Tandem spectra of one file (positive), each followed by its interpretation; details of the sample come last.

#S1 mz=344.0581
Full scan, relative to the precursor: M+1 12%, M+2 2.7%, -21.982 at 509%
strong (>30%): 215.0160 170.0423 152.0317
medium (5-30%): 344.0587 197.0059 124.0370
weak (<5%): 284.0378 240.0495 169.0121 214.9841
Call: C11H15NNaO10+; most likely C11H15NO10 as [M+Na]+. No structure assigned. Likely class: Carboxylic acids and derivatives. Estimated probability 0.97. Retention time: 12.4 min. Energy setting: 35.
Fragment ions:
  124.0370 C4H7NNaO2+
  152.0317 C5H7NNaO3+
  170.0423 C5H9NNaO4+
  197.0059 C6H6NaO6+
  215.0160 C6H8NaO7+
  284.0378 C9H11NNaO8+
  344.0587 C11H15NNaO10+ precursor
Structure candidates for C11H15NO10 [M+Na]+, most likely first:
  0.16 O=C(O)CCC(NC(=O)CC(O)(CC(=O)O)C(=O)O)C(=O)O
  0.05 O=C(O)CCC(NC(=O)C(O)(CC(=O)O)CC(=O)O)C(=O)O
  0.05 NC(CCC(=O)OC(CC(=O)O)(CC(=O)O)C(=O)O)C(=O)O
  0.04 NC(CCC(=O)O)C(=O)OC(CC(=O)O)(CC(=O)O)C(=O)O
  0.70 other

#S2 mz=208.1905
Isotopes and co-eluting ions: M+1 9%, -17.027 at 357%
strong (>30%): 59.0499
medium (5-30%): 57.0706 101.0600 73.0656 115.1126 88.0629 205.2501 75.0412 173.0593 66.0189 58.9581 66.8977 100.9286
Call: C10H26NO3+; most likely C10H22O3 as [M+NH4]+. No structure assigned. Likely class: Organooxygen compounds. Estimated probability 0.94. Retention time: 17.0 min. Energy setting: 35.
Fragment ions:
  57.0706 C4H9+
  59.0499 C3H7O+
  73.0656 C4H9O+
  101.0600 C5H9O2+
  115.1126 C7H15O+
Structure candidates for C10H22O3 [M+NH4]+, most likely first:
  0.08 1-(1-butoxypropan-2-yloxy)propan-2-ol, CCCCOCC(C)OCC(C)O
  0.03 CCCCOCCCOCCOC (in silico)
  0.89 other

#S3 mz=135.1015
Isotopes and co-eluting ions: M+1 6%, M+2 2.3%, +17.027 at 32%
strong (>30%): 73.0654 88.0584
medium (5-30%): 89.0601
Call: C6H15O3+; most likely C6H14O3 as [M+H]+. No structure assigned. Likely class: Organooxygen compounds. Estimated probability 0.99. Retention time: 13.8 min. Energy setting: 35.
Fragment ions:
  73.0654 C4H9O+
Structure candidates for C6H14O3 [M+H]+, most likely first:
  0.51 2-(2-Ethoxyethoxy)ethanol, CCOCCOCCO
  0.49 other

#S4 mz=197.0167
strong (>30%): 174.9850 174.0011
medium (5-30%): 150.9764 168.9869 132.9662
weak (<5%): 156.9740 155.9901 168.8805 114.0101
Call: Not annotated. Retention time: 22.5 min. Energy setting: 35.

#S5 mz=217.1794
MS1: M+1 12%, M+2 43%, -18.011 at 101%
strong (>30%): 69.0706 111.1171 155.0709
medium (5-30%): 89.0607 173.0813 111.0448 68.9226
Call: C12H25O3+; most likely C12H24O3 as [M+H]+. No structure assigned. Estimated probability 0.91. Retention time: 22.5 min. Energy setting: 35.
Fragment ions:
  69.0706 C5H9+
  111.1171 C8H15+
Structure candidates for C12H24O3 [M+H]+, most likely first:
  0.32 CC(C)C(=O)OCC(C)(C)C(O)C(C)C
  0.04 CCCCCC(O)CCOC(=O)C(C)C (in silico)
  0.04 Propanoic acid, 2-methyl-, 2-ethyl-3-hydroxyhexyl ester, CCCC(O)C(CC)COC(=O)C(C)C
  0.04 (2-ethyl-5-hydroxyhexyl) 2-methylpropanoate, CCC(CCC(C)O)COC(=O)C(C)C
  0.56 other

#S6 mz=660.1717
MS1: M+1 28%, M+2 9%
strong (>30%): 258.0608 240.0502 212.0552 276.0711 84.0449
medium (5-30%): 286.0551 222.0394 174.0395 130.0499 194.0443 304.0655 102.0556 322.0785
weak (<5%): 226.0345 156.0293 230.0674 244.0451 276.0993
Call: C22H34N3O20+; most likely C11H15NO10 as [2M+NH4]+. No structure assigned. Likely class: Carboxylic acids and derivatives. This ion alone may not settle the call. Estimated probability 0.93. Retention time: 12.5 min. Energy setting: 35.
Fragment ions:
  84.0449 C4H6NO+
  102.0556 C4H8NO2+
  130.0499 C5H8NO3+
  156.0293 C6H6NO4+
  174.0395 C6H8NO5+
  194.0443 C9H8NO4+
  212.0552 C9H10NO5+
  222.0394 C10H8NO5+
  226.0345 C9H8NO6+
  230.0674 C9H12NO6+
  240.0502 C10H10NO6+
  244.0451 C9H10NO7+
  258.0608 C10H12NO7+
  276.0711 C10H14NO8+
  286.0551 C11H12NO8+
  304.0655 C11H14NO9+
  322.0785 C11H16NO10+

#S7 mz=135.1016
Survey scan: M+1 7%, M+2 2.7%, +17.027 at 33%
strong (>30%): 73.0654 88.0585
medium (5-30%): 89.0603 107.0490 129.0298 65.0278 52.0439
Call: C6H15O3+; most likely C6H14O3 as [M+H]+. No structure assigned. Likely class: Organooxygen compounds. Estimated probability 0.98. Retention time: 13.1 min. Energy setting: 35.
Fragment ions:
  73.0654 C4H9O+
Structure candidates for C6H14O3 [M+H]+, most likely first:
  0.51 2-(2-Ethoxyethoxy)ethanol, CCOCCOCCO
  0.49 other

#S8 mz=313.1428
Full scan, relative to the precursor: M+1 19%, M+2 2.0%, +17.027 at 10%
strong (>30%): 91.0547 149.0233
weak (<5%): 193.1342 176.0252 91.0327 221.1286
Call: Unknown. Retention time: 13.1 min. Energy setting: 35.

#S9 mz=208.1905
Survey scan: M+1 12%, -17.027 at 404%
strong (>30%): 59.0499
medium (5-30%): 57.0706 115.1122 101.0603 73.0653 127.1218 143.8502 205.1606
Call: C10H26NO3+; most likely C10H22O3 as [M+NH4]+. No structure assigned. Likely class: Organooxygen compounds. Estimated probability 0.96. Retention time: 17.4 min. Energy setting: 35.
Fragment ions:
  57.0706 C4H9+
  59.0499 C3H7O+
  73.0653 C4H9O+
  101.0603 C5H9O2+
  115.1122 C7H15O+
Structure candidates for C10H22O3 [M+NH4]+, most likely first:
  0.08 1-(1-butoxypropan-2-yloxy)propan-2-ol, CCCCOCC(C)OCC(C)O
  0.03 CCCCOCCCOCCOC (in silico)
  0.89 other

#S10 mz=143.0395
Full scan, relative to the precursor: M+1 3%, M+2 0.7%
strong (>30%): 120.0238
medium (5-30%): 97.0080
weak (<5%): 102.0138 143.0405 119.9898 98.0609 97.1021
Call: No confident match or formula. Retention time: 19.3 min. Energy setting: 35.

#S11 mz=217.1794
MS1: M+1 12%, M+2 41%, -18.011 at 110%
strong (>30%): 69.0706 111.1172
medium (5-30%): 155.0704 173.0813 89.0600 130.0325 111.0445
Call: C12H25O3+; most likely C12H24O3 as [M+H]+. No structure assigned. Estimated probability 0.91. Retention time: 20.5 min. Energy setting: 35.
Fragment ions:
  69.0706 C5H9+
  111.1172 C8H15+
Structure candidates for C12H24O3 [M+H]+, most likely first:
  0.32 CC(C)C(=O)OCC(C)(C)C(O)C(C)C
  0.04 CCCCCC(O)CCOC(=O)C(C)C (in silico)
  0.04 Propanoic acid, 2-methyl-, 2-ethyl-3-hydroxyhexyl ester, CCCC(O)C(CC)COC(=O)C(C)C
  0.04 (2-ethyl-5-hydroxyhexyl) 2-methylpropanoate, CCC(CCC(C)O)COC(=O)C(C)C
  0.56 other

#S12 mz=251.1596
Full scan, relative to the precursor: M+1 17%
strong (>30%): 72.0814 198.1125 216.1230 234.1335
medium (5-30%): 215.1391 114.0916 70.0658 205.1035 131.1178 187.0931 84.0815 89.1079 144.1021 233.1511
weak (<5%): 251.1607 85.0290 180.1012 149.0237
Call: C10H23N2O5+; most likely C10H22N2O5 as [M+H]+. No structure assigned. Likely class: Organooxygen compounds. Estimated probability 0.97. Retention time: 11.9 min. Energy setting: 35.
Fragment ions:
  70.0658 C4H8N+
  72.0814 C4H10N+
  84.0815 C5H10N+
  89.1079 C4H13N2+
  114.0916 C6H12NO+
  131.1178 C6H15N2O+
  144.1021 C7H14NO2+
  198.1125 C10H16NO3+
  215.1391 C10H19N2O3+
  216.1230 C10H18NO4+
  233.1511 C10H21N2O4+
  234.1335 C10H20NO5+
  251.1607 C10H23N2O5+ precursor
Structure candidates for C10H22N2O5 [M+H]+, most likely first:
  0.05 NCCCCNCC(=O)C(O)C(O)C(O)CO (in silico)
  0.04 NCCCCNC1C(O)OC(CO)C(O)C1O (in silico)
  0.04 NCCCCNCC1(O)OC(CO)C(O)C1O (in silico)
  0.03 NCCCCNC(C=O)C(O)C(O)C(O)CO (in silico)
  0.84 other

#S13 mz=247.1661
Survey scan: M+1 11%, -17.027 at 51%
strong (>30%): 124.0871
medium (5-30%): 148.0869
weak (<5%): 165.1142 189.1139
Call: The ion is C12H19N6+. This ion alone may not settle the call. Estimated probability 0.98. Retention time: 24.2 min. Energy setting: 35.
Fragment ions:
  124.0871 C6H10N3+
  148.0869 C8H10N3+

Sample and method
Source: Mus musculus
MS platform: Thermo Q Exactive Orbitrap
Study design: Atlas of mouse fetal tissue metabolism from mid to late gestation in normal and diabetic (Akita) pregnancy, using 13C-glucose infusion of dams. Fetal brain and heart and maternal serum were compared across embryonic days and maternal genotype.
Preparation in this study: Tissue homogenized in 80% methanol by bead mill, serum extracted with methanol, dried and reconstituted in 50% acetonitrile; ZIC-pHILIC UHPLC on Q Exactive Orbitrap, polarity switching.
Time: embryonic day 18
Treatment: 13C-glucose infusion of dam for 3 hours
Genotype: Akita diabetic dam
Material: fetal brain
Health: diabetic pregnancy (hyperglycemic)
Dataset: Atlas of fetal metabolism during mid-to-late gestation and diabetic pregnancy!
